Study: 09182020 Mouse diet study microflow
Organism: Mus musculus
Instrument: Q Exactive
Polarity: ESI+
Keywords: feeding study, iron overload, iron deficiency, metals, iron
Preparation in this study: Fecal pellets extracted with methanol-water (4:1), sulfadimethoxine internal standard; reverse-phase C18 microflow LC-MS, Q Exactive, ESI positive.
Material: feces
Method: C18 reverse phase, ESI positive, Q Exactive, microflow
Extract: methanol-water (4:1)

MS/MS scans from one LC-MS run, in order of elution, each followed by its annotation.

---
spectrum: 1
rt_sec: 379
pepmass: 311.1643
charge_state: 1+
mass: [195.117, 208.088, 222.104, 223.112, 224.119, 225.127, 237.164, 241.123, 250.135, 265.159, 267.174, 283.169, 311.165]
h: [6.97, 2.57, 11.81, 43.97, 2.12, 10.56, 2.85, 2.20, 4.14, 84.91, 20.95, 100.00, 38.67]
ion: ["C15H15+", null, "C16H14O+•", "C16H15O+ (C4H8O2 lost)", null, "C16H17O+ (C4H6O2 lost)", null, null, null, "C19H21O+ (CH2O2 lost)", "C19H23O+ (CO2 lost)", "C19H23O2+ (CO lost)", "C20H23O3+ precursor"]
The ion is C20H23O3+. (p = 0.97)

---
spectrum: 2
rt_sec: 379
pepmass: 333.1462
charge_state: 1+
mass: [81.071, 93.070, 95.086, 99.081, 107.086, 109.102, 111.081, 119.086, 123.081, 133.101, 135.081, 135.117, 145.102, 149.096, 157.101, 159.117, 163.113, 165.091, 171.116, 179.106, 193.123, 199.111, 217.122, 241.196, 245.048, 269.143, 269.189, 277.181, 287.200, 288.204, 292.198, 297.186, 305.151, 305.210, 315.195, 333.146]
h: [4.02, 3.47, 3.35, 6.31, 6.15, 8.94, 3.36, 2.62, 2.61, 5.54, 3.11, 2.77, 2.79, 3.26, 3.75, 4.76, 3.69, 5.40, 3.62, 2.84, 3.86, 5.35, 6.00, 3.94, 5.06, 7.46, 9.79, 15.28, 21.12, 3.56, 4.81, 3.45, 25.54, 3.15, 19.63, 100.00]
ion: ["C6H9+", "C7H9+", "C7H11+", "C6H11O+", "C8H11+", "C8H13+", "C7H11O+", "C9H11+", "C8H11O+", "C10H13+", "C9H11O+", "C10H15+", "C11H13+", "C10H13O+", "C12H13+", "C12H15+", "C11H15O+", "C10H13O2+", "C13H15+", "C9H16NaO2+", "C12H17O2+", null, "C14H17O2+", null, null, null, null, null, null, null, null, null, "C19H22NaO2+ (CO lost)", null, null, "C20H22NaO3+ precursor"]
The ion is C20H22NaO3+. This ion alone may not settle the call. (p = 0.95)

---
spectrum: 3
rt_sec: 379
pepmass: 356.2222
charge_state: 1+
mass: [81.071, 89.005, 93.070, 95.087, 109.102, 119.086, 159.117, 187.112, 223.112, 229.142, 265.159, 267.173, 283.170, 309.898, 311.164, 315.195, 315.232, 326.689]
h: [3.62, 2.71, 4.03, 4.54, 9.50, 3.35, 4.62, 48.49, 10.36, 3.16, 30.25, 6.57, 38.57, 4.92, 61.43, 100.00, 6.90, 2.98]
ion: [null, null, "C7H9+", "C7H11+", "C8H13+", null, "C12H15+", "C13H15O+", "C16H15O+", null, "C19H21O+ (C3H9NO2 lost)", null, "C19H23O2+ (C3H7NO lost)", null, "C20H23O3+ (C2H7N lost)", "C20H27O3+ (C2H3N lost)", null, null]
The ion is C22H30NO3+. This ion alone may not settle the call. (p = 0.93)

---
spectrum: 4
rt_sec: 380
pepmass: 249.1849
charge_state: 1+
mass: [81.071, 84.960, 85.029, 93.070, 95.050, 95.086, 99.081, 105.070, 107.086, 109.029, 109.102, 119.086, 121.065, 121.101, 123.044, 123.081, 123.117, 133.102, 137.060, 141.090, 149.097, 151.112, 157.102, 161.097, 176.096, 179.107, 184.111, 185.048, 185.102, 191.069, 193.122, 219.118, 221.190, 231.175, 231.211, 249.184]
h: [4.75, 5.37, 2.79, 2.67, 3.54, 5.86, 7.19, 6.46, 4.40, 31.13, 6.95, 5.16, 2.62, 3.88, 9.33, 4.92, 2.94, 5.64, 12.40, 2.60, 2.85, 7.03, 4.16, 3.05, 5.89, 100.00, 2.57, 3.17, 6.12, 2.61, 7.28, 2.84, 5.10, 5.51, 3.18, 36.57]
ion: ["C6H9+", null, null, null, null, "C7H11+", "C6H11O+", "C8H9+", "C8H11+", "C6H5O2+", "C8H13+", "C9H11+", null, null, "C7H7O2+", "C8H11O+", null, "C10H13+", "C8H9O2+", null, null, "C10H15O+ (C6H10O lost)", null, null, null, "C11H15O2+ (C5H10 lost)", null, null, null, null, "C12H17O2+ (C4H8 lost)", null, "C15H25O+ (CO lost)", "C16H23O+ (H2O lost)", null, "C16H25O2+ precursor"]
The ion is C16H25O2+. (p = 0.99)

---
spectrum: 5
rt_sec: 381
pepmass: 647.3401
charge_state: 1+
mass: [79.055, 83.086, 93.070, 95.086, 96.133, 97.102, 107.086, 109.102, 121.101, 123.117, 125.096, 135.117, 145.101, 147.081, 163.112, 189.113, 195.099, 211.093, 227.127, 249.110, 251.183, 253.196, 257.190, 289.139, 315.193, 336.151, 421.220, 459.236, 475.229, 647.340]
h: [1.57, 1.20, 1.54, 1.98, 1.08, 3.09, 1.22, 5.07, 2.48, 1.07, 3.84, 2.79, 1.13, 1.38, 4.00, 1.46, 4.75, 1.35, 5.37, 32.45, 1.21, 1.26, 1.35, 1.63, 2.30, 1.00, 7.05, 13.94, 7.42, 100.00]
ion: ["C6H7+", null, "C7H9+", "C7H11+", null, "C7H13+", null, "C8H13+", null, null, "C8H13O+", "C10H15+", null, "C10H11O+", "C11H15O+", "C9H17O4+", "C9H16NaO3+", null, "C10H20NaO4+", "C12H18NaO4+", null, null, "C18H25O+", null, "C18H28NaO3+", null, "C21H34NaO7+", "C24H36NaO7+", null, "C33H52NaO11+ precursor"]
The ion is C33H52NaO11+. This ion alone may not settle the call. (p = 0.93)

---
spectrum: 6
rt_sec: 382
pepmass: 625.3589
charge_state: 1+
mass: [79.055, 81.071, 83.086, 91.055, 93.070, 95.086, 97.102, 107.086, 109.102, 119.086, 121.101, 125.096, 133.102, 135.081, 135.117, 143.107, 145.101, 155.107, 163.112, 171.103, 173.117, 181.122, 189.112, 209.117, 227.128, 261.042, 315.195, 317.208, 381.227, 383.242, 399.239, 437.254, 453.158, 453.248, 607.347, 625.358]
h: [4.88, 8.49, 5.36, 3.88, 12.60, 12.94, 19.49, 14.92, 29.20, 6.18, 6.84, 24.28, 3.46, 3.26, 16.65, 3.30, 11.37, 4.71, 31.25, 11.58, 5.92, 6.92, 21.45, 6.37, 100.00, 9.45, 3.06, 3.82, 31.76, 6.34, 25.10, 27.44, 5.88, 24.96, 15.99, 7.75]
ion: ["C6H7+", "C6H9+", "C6H11+", null, "C7H9+", "C7H11+", "C7H13+", "C8H11+", "C8H13+", "C9H11+", null, "C8H13O+", null, null, "C10H15+", null, "C11H13+", "C9H15O2+", "C11H15O+", "C9H15O3+", "C9H17O3+", "C11H17O2+", "C9H17O4+", "C12H17O3+", "C12H19O4+", null, null, null, "C21H33O6+", null, "C21H35O7+", "C24H37O7+", null, null, "C33H51O10+ (H2O lost)", "C33H53O11+ precursor"]
The ion is C33H53O11+. (p = 0.95)

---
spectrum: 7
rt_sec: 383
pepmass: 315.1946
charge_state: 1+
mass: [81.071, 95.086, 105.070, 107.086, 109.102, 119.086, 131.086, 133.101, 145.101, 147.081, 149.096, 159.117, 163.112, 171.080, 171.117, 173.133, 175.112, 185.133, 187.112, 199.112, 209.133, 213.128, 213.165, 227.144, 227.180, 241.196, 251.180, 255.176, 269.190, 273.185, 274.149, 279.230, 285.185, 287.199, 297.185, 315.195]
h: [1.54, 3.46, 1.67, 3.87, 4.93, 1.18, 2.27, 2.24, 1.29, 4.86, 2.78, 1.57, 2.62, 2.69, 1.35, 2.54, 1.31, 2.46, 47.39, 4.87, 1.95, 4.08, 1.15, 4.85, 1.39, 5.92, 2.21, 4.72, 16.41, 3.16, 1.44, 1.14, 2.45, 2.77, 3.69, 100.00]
ion: [null, null, null, null, null, null, "C10H11+", null, null, "C10H11O+", null, null, null, "C12H11O+", null, "C13H17+", null, null, "C13H15O+", "C14H15O+", "C16H17+", "C15H17O+", null, "C16H19O+ (C4H8O2 lost)", "C17H23+ (C3H4O3 lost)", null, "C19H23+ (CH2O2 + H2O lost)", null, "C19H25O+ (CH2O2 lost)", null, null, null, null, null, null, "C20H27O3+ precursor"]
Level 3: C20H26O3 | [M+H]+ | 1,4a-dimethyl-9-oxo-7-propan-2-yl-3,4,10,10a-tetrahydro-2H-phenanthrene-1-carboxylic acid or isomer | CC(C)c1ccc2c(c1)C(=O)CC1C(C)(C(=O)O)CCCC21C Possibly an in-source product of 3.

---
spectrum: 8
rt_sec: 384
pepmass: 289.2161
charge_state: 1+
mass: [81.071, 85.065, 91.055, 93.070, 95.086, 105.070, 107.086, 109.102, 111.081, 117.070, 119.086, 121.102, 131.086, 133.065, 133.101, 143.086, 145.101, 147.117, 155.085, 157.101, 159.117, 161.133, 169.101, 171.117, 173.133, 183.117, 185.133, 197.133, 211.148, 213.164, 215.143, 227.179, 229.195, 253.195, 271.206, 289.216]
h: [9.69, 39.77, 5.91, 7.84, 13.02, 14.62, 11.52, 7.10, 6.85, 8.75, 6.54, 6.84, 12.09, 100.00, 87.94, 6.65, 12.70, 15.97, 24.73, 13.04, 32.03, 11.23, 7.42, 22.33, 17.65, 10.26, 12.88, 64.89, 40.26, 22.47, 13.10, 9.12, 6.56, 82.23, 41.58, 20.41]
ion: ["C6H9+", "C5H9O+", "C7H7+", "C7H9+", "C7H11+", "C8H9+", "C8H11+", "C8H13+", "C7H11O+", "C9H9+", "C9H11+", null, "C10H11+", "C9H9O+", "C10H13+", "C11H11+", "C11H13+", "C11H15+", "C12H11+", "C12H13+", "C12H15+", "C12H17+", null, "C13H15+", "C13H17+", null, "C14H17+", null, "C16H19+ (C3H10O2 lost)", "C16H21+ (C3H8O2 lost)", "C15H19O+ (C4H10O lost)", "C17H23+ (C2H6O2 lost)", "C17H25+ (C2H4O2 lost)", "C19H25+ (2 H2O lost)", "C19H27O+ (H2O lost)", "C19H29O2+ precursor"]
C19H29O2+; most likely C19H28O2 as [M+H]+. No structure assigned. (p = 0.86)

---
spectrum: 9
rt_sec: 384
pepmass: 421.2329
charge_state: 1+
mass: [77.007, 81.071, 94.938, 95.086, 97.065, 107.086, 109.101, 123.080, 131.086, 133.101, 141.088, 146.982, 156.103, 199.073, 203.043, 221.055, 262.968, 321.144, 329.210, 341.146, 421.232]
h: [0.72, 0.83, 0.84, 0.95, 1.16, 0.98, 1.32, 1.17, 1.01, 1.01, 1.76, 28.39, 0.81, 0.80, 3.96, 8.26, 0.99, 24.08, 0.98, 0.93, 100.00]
ion: [null, null, null, null, "C6H9O+", null, "C8H13+", "C8H11O+", null, null, "C6H14NaO2+", "C2H5NaO4P+", null, null, null, "C6H15NaO5P+", null, "C12H27NaO6P+", null, null, "C18H39NaO7P+ precursor"]
C18H39NaO7P+; most likely C18H39O7P as [M+Na]+. No structure assigned. Likely class: Organic phosphoric acids and derivatives. (p = 0.99).
Possible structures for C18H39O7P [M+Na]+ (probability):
- Tri(butoxyethyl)phosphate, CCCCOCCOP(=O)(OCCOCCCC)OCCOCCCC: 17%
- none of these: 83%

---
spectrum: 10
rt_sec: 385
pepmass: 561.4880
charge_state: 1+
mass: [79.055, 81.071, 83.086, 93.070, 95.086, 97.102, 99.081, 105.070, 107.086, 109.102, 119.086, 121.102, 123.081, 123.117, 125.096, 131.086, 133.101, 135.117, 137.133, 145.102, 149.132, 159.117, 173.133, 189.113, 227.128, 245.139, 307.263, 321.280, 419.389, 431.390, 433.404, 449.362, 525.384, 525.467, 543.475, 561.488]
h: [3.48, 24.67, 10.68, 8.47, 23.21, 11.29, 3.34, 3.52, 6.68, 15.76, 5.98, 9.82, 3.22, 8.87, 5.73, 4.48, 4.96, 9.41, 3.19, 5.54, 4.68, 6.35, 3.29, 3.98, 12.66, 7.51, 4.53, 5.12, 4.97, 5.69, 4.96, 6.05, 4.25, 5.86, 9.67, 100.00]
ion: ["C6H7+", "C6H9+", "C6H11+", "C7H9+", "C7H11+", "C7H13+", "C6H11O+", "C8H9+", "C8H11+", "C8H13+", "C9H11+", null, "C8H11O+", "C9H15+", "C8H13O+", "C10H11+", "C10H13+", "C10H15+", "C10H17+", "C11H13+", "C11H17+", "C12H15+", "C13H17+", "C9H17O4+", "C12H19O4+", null, null, "C21H37O2+", "C28H51O2+", "C29H51O2+", null, "C28H49O4+", null, "C36H61O2+ (2 H2O lost)", null, "C36H65O4+ precursor"]
The ion is C36H65O4+. Likely class: Fatty Acyls. (p = 1.00)

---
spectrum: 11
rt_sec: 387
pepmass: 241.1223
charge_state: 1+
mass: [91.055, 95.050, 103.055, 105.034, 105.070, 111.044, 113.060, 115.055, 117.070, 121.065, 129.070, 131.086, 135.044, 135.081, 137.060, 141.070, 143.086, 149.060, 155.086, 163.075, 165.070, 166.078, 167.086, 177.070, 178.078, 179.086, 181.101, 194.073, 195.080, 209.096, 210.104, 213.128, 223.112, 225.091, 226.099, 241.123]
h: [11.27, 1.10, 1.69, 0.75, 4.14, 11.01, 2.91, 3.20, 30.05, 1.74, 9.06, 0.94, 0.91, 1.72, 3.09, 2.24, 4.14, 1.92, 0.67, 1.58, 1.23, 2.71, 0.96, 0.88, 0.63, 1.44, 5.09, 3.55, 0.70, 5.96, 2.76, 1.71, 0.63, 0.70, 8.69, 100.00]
ion: ["C7H7+", null, "C8H7+", null, "C8H9+", "C6H7O2+", "C6H9O2+", "C9H7+", "C9H9+", "C8H9O+", "C10H9+", null, null, "C9H11O+", "C8H9O2+", "C11H9+", "C11H11+ (C5H6O2 lost)", "C9H9O2+ (C7H8 lost)", null, "C10H11O2+ (C6H6 lost)", "C13H9+ (C3H8O2 lost)", null, null, null, null, "C14H11+ (C2H6O2 lost)", "C14H13+ (C2H4O2 lost)", "C14H10O+•", null, "C15H13O+ (CH4O lost)", null, "C15H17O+ (CO lost)", null, null, "C15H14O2+•", "C16H17O2+ precursor"]
The ion is C16H17O2+. (p = 1.00)

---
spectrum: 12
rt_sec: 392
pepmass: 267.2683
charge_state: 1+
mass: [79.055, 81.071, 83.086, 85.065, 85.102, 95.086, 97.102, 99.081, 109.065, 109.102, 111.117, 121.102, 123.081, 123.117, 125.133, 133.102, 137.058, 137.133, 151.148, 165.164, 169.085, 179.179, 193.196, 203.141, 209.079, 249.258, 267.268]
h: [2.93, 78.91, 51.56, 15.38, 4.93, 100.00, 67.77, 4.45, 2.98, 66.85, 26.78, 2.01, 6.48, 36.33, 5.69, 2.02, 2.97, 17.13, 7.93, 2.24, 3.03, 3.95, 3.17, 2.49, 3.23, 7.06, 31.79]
ion: [null, "C6H9+", "C6H11+", "C5H9O+", "C6H13+", "C7H11+", "C7H13+", "C6H11O+", null, "C8H13+", "C8H15+", null, null, "C9H15+", "C9H17+", null, null, "C10H17+", "C11H19+", null, null, null, null, null, null, "C18H33+ (H2O lost)", "C18H35O+ precursor"]
The ion is C18H35O+. (p = 1.00)

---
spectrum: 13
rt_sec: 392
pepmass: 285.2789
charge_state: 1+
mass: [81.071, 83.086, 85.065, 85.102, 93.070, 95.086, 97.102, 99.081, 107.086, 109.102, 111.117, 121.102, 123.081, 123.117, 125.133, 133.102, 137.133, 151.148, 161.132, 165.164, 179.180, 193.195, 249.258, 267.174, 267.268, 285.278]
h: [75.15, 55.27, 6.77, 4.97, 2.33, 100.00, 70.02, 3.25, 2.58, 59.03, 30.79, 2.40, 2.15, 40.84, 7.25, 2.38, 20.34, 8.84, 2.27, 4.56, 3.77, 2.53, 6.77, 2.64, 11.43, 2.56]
ion: ["C6H9+", "C6H11+", "C5H9O+", "C6H13+", null, "C7H11+", "C7H13+", null, null, "C8H13+", "C8H15+", null, null, "C9H15+", "C9H17+", null, "C10H17+", "C11H19+", null, null, null, null, "C18H33+ (2 H2O lost)", null, "C18H35O+ (H2O lost)", "C18H37O2+ precursor"]
The ion is C18H37O2+. Likely class: Fatty Acyls. (p = 1.00)

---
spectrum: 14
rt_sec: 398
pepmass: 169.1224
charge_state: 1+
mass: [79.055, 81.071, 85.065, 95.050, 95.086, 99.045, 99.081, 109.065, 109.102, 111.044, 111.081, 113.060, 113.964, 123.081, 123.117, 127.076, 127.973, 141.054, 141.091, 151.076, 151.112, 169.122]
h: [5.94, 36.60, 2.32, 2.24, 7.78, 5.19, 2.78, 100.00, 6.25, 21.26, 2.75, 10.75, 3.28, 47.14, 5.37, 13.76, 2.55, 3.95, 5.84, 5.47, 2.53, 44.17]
ion: ["C6H7+ (C4H10O2 lost)", "C6H9+ (C4H8O2 lost)", null, null, "C7H11+ (C3H6O2 lost)", "C5H7O2+ (C5H10 lost)", null, "C7H9O+ (C3H8O lost)", "C8H13+ (C2H4O2 lost)", "C6H7O2+ (C4H10 lost)", null, "C6H9O2+ (C4H8 lost)", null, "C8H11O+ (C2H6O lost)", "C9H15+ (CH2O2 lost)", "C7H11O2+ (C3H6 lost)", null, null, "C8H13O2+ (C2H4 lost)", null, null, "C10H17O2+ precursor"]
The ion is C10H17O2+. (p = 1.00)

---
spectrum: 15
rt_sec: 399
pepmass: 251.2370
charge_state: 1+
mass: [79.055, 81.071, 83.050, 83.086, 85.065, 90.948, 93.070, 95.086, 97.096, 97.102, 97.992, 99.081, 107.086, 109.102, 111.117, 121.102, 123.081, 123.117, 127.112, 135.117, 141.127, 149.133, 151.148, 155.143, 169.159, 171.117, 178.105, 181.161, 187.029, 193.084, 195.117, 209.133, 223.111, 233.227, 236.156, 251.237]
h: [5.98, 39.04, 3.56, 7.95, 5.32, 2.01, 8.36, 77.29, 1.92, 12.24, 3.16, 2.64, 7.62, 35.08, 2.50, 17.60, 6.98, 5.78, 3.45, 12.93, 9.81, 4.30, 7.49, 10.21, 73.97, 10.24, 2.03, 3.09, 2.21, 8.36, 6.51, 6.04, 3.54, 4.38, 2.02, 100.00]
ion: ["C6H7+", "C6H9+", "C5H7O+", "C6H11+", "C5H9O+", null, "C7H9+", "C7H11+", null, "C7H13+", null, null, "C8H11+", "C8H13+", null, null, "C8H11O+", "C9H15+", "C8H15O+", "C10H15+", "C9H17O+", "C11H17+", "C11H19+", "C10H19O+ (C7H12 lost)", "C11H21O+ (C6H10 lost)", null, null, null, null, null, null, null, null, "C17H29+ (H2O lost)", null, "C17H31O+ precursor"]
The ion is C17H31O+. (p = 0.99)

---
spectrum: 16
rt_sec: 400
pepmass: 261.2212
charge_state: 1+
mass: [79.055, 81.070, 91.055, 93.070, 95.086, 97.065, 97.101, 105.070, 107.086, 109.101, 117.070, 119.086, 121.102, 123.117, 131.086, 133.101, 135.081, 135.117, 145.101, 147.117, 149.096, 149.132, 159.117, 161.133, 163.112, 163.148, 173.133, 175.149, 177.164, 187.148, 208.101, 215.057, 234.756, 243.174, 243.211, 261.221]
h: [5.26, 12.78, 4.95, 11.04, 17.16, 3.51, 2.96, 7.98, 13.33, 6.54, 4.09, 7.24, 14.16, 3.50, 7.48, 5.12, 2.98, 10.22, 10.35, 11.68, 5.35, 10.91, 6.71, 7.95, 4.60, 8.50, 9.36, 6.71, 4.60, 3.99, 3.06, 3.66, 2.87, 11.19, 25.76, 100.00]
ion: ["C6H7+", "C6H9+", "C7H7+", "C7H9+", "C7H11+", "C6H9O+", "C7H13+", "C8H9+", "C8H11+", "C8H13+", "C9H9+", "C9H11+", null, "C9H15+", "C10H11+", "C10H13+", "C9H11O+", "C10H15+", "C11H13+", "C11H15+", "C10H13O+", "C11H17+", "C12H15+", "C12H17+", "C11H15O+ (C7H14 lost)", "C12H19+ (C6H10O lost)", "C13H17+ (C5H12O lost)", "C13H19+ (C5H10O lost)", "C13H21+ (C5H8O lost)", "C14H19+ (C4H10O lost)", null, null, null, null, "C18H27+ (H2O lost)", "C18H29O+ precursor"]
The ion is C18H29O+. (p = 1.00)

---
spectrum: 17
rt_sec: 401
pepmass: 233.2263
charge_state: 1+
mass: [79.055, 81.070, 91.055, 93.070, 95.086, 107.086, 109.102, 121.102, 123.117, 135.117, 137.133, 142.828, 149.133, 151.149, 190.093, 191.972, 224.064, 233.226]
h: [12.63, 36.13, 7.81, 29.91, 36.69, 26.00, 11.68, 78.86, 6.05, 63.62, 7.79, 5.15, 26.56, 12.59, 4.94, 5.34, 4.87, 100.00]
ion: ["C6H7+", "C6H9+", "C7H7+", "C7H9+", "C7H11+", "C8H11+", "C8H13+", null, "C9H15+", "C10H15+ (C7H14 lost)", "C10H17+ (C7H12 lost)", null, "C11H17+ (C6H12 lost)", "C11H19+ (C6H10 lost)", null, null, null, "C17H29+ precursor"]
The ion is C17H29+. (p = 1.00)

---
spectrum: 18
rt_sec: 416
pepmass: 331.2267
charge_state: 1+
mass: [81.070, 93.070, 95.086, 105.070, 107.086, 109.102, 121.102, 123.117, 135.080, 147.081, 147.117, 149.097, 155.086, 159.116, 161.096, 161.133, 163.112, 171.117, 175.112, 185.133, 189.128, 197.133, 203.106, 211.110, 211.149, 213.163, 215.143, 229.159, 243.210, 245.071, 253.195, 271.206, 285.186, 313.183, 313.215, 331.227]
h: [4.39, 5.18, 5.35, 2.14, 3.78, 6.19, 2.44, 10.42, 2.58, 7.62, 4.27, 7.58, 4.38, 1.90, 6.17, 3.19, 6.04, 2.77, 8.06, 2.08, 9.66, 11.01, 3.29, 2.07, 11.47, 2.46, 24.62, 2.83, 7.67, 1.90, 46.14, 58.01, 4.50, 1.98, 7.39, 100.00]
ion: ["C6H9+", "C7H9+", "C7H11+", null, "C8H11+", "C8H13+", null, "C9H15+", null, "C10H11O+", "C11H15+", "C10H13O+", null, "C12H15+", "C11H13O+", "C12H17+", "C11H15O+", null, "C12H15O+", null, "C13H17O+", "C15H17+", null, null, "C16H19+", null, "C15H19O+", "C16H21O+", null, null, "C19H25+ (C2H6O3 lost)", "C19H27O+ (C2H4O2 lost)", "C19H25O2+ (C2H6O lost)", null, null, "C21H31O3+ precursor"]
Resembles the [M+H-H2O]+ spectrum of 7-hydroxy-1,4a-dimethyl-9-oxo-7-propan-2-yl-2,3,4,4b,5,6,10,10a-octahydrophenanthrene-1-carboxylic acid (CC(C)C1(O)C=C2C(=O)CC3C(C)(C(=O)O)CCCC3(C)C2CC1, m/z 317.2111); the precursor differs by +CH2. Ion formula C21H31O3+. Probably one more CH2 (methylated form or homolog); the site is not known. The link is tentative.
